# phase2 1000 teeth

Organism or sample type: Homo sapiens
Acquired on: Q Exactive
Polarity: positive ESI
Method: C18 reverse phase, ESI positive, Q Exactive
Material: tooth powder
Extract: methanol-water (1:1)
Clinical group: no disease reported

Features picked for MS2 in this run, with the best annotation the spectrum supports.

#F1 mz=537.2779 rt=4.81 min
537.2778 999 C25H42N2NaO9+ (precursor)
451.2414 357 C21H36N2NaO7+ (loss of C4H6O2)
113.0596 107 C6H9O2+
308.2578 58 C19H34NO2+
197.0782 55 C8H14NaO4+
106.0498 41 C3H8NO3+
449.2619 40 C22H38N2NaO6+ (loss of C3H4O3)
277.1516 39 C13H22N2NaO3+
89.0596 38 C4H9O2+
212.1649 35 C12H22NO2+
133.0858 33 C6H13O3+
88.0393 31 C3H6NO2+
157.0604 22 C6H9N2O3+
493.2897 17 C24H42N2NaO7+ (loss of CO2)
87.0439 10
395.2894 6
Result: C25H42N2NaO9+; most likely C25H42N2O9 as [M+Na]+. No structure assigned. Class: Carboxylic acids and derivatives. Estimated probability 0.91.

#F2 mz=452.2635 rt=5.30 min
217.1224 999 C14H17O2+
119.0855 405 C9H11+
147.0803 405 C10H11O+
113.0597 264 C6H9O2+
189.1270 123 C13H17O+
261.1483 117 C16H21O3+ (loss of C8H17NO4)
173.1326 54 C13H17+
135.0804 34
171.1168 31
107.0855 23
89.0596 13
280.2992 12
270.1837 10
88.0391 10
Result: Ion formula probably C24H38NO7+. This ion alone may not settle the call. Estimated probability 0.67.

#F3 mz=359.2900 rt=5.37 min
185.1646 999 C10H21N2O+ (loss of C9H18O3)
285.2167 573 C15H29N2O3+ (loss of C4H10O)
168.1382 459 C10H18NO+ (loss of C9H21NO3)
211.1438 99
112.1119 85 C7H14N+
112.0756 74 C6H10NO+
183.1490 45 C10H19N2O+ (loss of C9H20O3)
229.1545 39
126.1275 34
83.0855 31
98.0963 30
126.0912 28
140.1432 22
151.1116 22
123.1167 22
259.2377 17
98.0600 16
142.1588 16
130.0863 14
125.0959 14
111.1166 11
Result: C19H39N2O4+; most likely C19H38N2O4 as [M+H]+. No structure assigned. Estimated probability 0.99.
Ranked candidates for C19H38N2O4 [M+H]+: butyl N-[9-(butoxycarbonylamino)nonyl]carbamate, CCCCOC(=O)NCCCCCCCCCNC(=O)OCCCC, p=0.24; something else, p=0.76

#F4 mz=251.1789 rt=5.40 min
251.1793 999 C19H23+ (precursor)
145.1012 189 C11H13+ (loss of C8H10)
209.1326 185 C16H17+ (loss of C3H6)
221.1325 152 C17H17+ (loss of C2H6)
236.1559 150 C18H20+•
207.1167 75 C16H15+ (loss of C3H8)
131.0854 75 C10H11+ (loss of C9H12)
222.1403 73 C17H18+•
223.1483 66 C17H19+ (loss of C2H4)
195.1167 57 C15H15+ (loss of C4H8)
208.1247 50 C16H16+•
194.1089 42 C15H14+•
107.0855 25 C8H11+ (loss of C11H12)
119.0855 24 C9H11+ (loss of C10H12)
143.0855 23 C11H11+ (loss of C8H12)
167.0852 20 C13H11+ (loss of C6H12)
157.1018 19 C12H13+ (loss of C7H10)
133.0649 18
181.1013 18 C14H13+ (loss of C5H10)
179.0856 16 C14H11+ (loss of C5H12)
105.0699 15 C8H9+ (loss of C11H14)
193.1015 15 C15H13+ (loss of C4H10)
159.1170 15 C12H15+ (loss of C7H8)
234.1404 13
249.1637 13
117.0697 12 C9H9+ (loss of C10H14)
91.0540 11 C7H7+ (loss of C12H16)
95.0855 9 C7H11+ (loss of C12H12)
183.1170 9 C14H15+ (loss of C5H8)
169.1009 9 C13H13+ (loss of C6H10)
130.0777 9
121.1009 8 C9H13+ (loss of C10H10)
206.1095 8
129.0697 8 C10H9+ (loss of C9H14)
180.0932 8
81.0699 7
Result: The ion is C19H23+. Estimated probability 0.99.

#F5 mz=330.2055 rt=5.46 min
330.2059 999 C20H28NO3+ (precursor)
192.1017 997 C11H14NO2+ (loss of C9H14O)
218.1175 266 C13H16NO2+ (loss of C7H12O)
151.1116 176 C10H15O+ (loss of C10H13NO2)
164.0705 144 C9H10NO2+ (loss of C11H18O)
180.1017 120 C10H14NO2+ (loss of C10H14O)
152.0704 50 C8H10NO2+ (loss of C12H18O)
220.0964 49 C12H14NO3+ (loss of C8H14)
179.0941 48
109.1011 34
312.1956 28
123.1169 27
178.0863 26
134.0602 23
190.0860 23
109.0645 20
95.0494 19
81.0700 19
136.0877 19
284.1633 18
133.1011 18
93.0699 17
302.1744 17
230.1176 17
123.0803 16
107.0855 16
145.0882 15
151.0627 15
144.0810 10
105.0697 10
Result: The ion is C20H28NO3+. Class: Benzene and substituted derivatives. Estimated probability 1.00.

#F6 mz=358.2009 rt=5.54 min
358.2011 999 C21H28NO4+ (precursor)
178.0861 732 C10H12NO2+ (loss of C11H16O2)
150.0548 228 C8H8NO2+
312.1594 102 C19H22NO3+ (loss of C2H6O)
244.0966 100 C14H14NO3+ (loss of C7H14O)
121.1010 98 C9H13+
97.0647 94 C6H9O+
135.1166 89 C10H15+
181.1221 55 C11H17O2+ (loss of C10H11NO2)
107.0854 52 C8H11+
300.1949 52 C19H26NO2+ (loss of C2H2O2)
109.1011 32 C8H13+
93.0698 31 C7H9+
95.0854 31 C7H11+
328.1900 30 C20H26NO3+ (loss of CH2O)
192.1017 29
153.1272 26
330.2063 23
83.0856 20
312.1947 19
106.0650 19
163.1115 18
179.0935 16
146.0597 15
330.1692 13
340.1903 12
190.0859 12
132.0444 11
118.0651 11
246.1117 10
79.0543 10
166.0859 9
123.1164 9
218.1174 8
139.1117 8
81.0700 8
Result: The ion is C21H28NO4+. Estimated probability 1.00.

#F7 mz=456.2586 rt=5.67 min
253.1433 999 C14H21O4+
141.0909 614 C8H13O2+
81.0700 433 C6H9+
109.0648 217 C7H9O+
353.1955 165 C19H29O6+ (loss of C4H9NO2)
187.0964 113 C9H15O4+
113.0597 105 C6H9O2+
211.0967 81 C11H15O4+
169.0858 70 C9H13O3+
79.0542 62 C6H7+
322.3101 42
153.1027 33
305.2843 31
353.1581 25
127.0751 17
285.1495 16
119.0853 13
99.0802 11
123.1167 11
185.1156 10
87.0438 10
Result: C23H38NO8+; most likely C23H34O8 as [M+NH4]+. No structure assigned. Class: Carboxylic acids and derivatives. Estimated probability 0.95.

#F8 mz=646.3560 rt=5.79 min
113.0596 999 C6H9O2+
646.3597 122 C35H52NO10+ (precursor)
180.1017 117 C10H14NO2+
135.0803 109 C9H11O+
193.1585 95 C13H21O+
221.1535 80 C14H21O2+
203.1430 70 C14H19O+
121.1011 62 C9H13+
169.1222 58 C10H17O2+
152.0705 57 C8H10NO2+
399.2011 47 C20H31O8+
381.1907 47 C20H29O7+
123.1167 44 C9H15+
127.0752 42 C7H11O2+
249.1481 42 C15H21O3+
192.1017 34
83.0492 27
452.2274 23
175.1480 22
134.0598 21
107.0854 19
89.0597 19
600.3173 19
323.1849 17
151.1115 17
161.0959 16
262.1433 16
83.0855 15
449.2531 15
129.0909 14
137.0960 14
231.1383 14
93.0698 13
133.0859 13
211.0963 13
149.0960 13
Result: The ion is C35H52NO10+. Estimated probability 0.93.

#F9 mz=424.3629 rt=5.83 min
89.0597 999
133.0859 684
239.1492 489 C10H23O6+ (loss of C12H27N)
156.1383 368 C9H18NO+
407.3360 200 C22H47O6+ (loss of NH3)
138.1273 175
140.1069 162
182.1174 142 C10H16NO2+
177.1122 130
350.2329 120
123.1169 119 C9H15+
85.1013 113 C6H13+
113.0600 89 C6H9O2+
200.1282 58 C10H18NO3+
161.1329 46 C12H17+
91.9113 45
97.1010 44 C7H13+
151.0970 42 C6H15O4+
121.1012 38
355.2158 36
256.1905 34
238.1806 33
98.0963 31
195.1228 29
319.8904 29
337.2045 27
398.3675 27
95.0858 27
81.0701 27
217.8430 26
253.2217 25
Result: The ion is C22H50NO6+. Class: Organooxygen compounds. Estimated probability 1.00.

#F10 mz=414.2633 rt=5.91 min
192.1017 999 C11H14NO2+
368.2216 390 C23H30NO3+ (loss of C2H6O)
414.2636 349 C25H36NO4+ (precursor)
113.0597 275 C6H9O2+
193.1583 183 C13H21O+
179.0939 177 C10H13NO2+•
119.0855 118 C9H11+
164.0705 117 C9H10NO2+
137.0959 114 C9H13O+
223.1690 109 C14H23O2+ (loss of C11H13NO2)
151.1481 93 C11H19+
235.1687 88 C15H23O2+ (loss of C10H13NO2)
95.0856 75 C7H11+
133.0646 68 C9H9O+
271.1546 63
109.1014 58 C8H13+
151.0628 56
121.1010 52 C9H13+
81.0700 33
121.0646 29
151.1120 29
123.1166 29
179.1427 28
396.2541 28
167.1062 25
89.0597 24
161.1322 23
107.0855 20
135.1168 19
165.0910 18
137.1327 17
119.9678 17
190.9468 16
178.0864 16
150.0760 15
133.1007 15
Result: C25H36NO4+; most likely C25H35NO4 as [M+H]+. No structure assigned. Estimated probability 0.84.

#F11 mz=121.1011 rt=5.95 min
121.1010 999 C9H13+ (precursor)
105.0698 567 C8H9+ (loss of CH4)
119.0854 99
79.0544 98 C6H7+ (loss of C3H6)
93.0698 80 C7H9+ (loss of C2H4)
103.0541 54
106.0776 27
91.0541 23 C7H7+ (loss of C2H6)
95.0490 10
Result: The ion is C9H13+. Class: Benzene and substituted derivatives. Estimated probability 1.00.

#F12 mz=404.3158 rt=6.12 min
331.2264 999 C21H31O3+ (loss of C4H11N)
285.2209 962 C20H29O+ (loss of C5H13NO2)
341.2839 718 C24H37O+ (loss of CH5NO2)
261.1483 602 C16H21O3+ (loss of C9H21N)
369.2787 320 C25H37O2+ (loss of H2O + NH3)
163.1116 320 C11H15O+
313.2159 289
219.1744 238 C15H23O+ (loss of C10H19NO2)
233.1536 219 C15H21O2+ (loss of C10H21NO)
229.1588 205 C16H21O+ (loss of C9H21NO2)
205.0858 198 C12H13O3+ (loss of C13H29N)
404.3162 192 C25H42NO3+ (precursor)
275.1638 160 C17H23O3+ (loss of C8H19N)
387.2887 121 C25H39O3+ (loss of NH3)
177.0910 91 C11H13O2+
233.1895 82 C16H25O+ (loss of C9H17NO2)
113.0596 73 C6H9O2+
177.1272 73 C12H17O+
123.1169 55 C9H15+
107.0491 45 C7H7O+
257.1532 45
83.0856 44 C6H11+
135.1168 36
173.0959 32
109.1012 31
317.2106 28
121.0283 27
145.0651 23
215.1430 21
159.0803 20
114.0631 20
81.0701 18
187.0755 17
97.0648 10
227.1429 10
Result: C25H42NO3+; most likely C25H38O3 as [M+NH4]+. No structure assigned. Estimated probability 0.92.
